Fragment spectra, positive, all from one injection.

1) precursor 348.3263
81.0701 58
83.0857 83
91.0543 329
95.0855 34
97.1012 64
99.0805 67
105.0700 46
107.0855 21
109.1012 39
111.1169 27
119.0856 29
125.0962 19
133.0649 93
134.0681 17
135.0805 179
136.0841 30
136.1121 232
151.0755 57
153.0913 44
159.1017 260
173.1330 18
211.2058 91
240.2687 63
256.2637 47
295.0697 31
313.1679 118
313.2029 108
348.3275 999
Ion formula C23H42NO+; adduct and structure open. RT 9.5 min.

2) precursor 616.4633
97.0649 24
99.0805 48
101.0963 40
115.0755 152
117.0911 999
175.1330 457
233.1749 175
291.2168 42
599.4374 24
PPG (10), CC(O)COC(C)COC(C)COC(C)COC(C)COC(C)COC(C)COC(C)COC(C)COC(C)CO or a close isomer (C30H62O11, [M+NH4]+). Likely class: Organooxygen compounds. RT 9.2 min.
Candidates for C30H62O11 [M+NH4]+, with the chance of each: PPG (10), CC(O)COC(C)COC(C)COC(C)COC(C)COC(C)COC(C)COC(C)COC(C)COC(C)CO, p=48%; CC(O)COC(C)COC(C)COC(C)COC(C)COCC(C)OCC(C)OCC(C)OCC(C)OCC(C)O, p=10%; not listed, p=42%

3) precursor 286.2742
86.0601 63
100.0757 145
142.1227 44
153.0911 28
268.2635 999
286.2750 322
Likely formula C17H35NO2 ([M+H]+, ion C17H36NO2+). RT 9.3 min.

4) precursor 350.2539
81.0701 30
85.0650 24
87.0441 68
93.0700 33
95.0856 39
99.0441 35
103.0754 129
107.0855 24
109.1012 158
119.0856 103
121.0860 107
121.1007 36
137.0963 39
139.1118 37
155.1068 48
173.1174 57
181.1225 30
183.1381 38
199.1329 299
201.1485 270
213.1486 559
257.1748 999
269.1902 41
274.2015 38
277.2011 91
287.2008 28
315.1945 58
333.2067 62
Likely formula C17H32O6 ([M+NH4]+, ion C17H36NO6+). RT 9.2 min.

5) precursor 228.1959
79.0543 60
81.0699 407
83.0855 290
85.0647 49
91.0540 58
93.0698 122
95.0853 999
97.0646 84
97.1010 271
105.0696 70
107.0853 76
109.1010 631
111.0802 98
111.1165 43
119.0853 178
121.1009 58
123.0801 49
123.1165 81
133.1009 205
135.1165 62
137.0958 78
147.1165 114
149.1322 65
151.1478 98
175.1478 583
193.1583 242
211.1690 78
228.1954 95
Ion formula C13H26NO2+; adduct and structure open. Likely class: Fatty Acyls. RT 9.4 min.

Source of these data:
Source given for the study: environmental samples
Mass spectrometer: Q Exactive
Study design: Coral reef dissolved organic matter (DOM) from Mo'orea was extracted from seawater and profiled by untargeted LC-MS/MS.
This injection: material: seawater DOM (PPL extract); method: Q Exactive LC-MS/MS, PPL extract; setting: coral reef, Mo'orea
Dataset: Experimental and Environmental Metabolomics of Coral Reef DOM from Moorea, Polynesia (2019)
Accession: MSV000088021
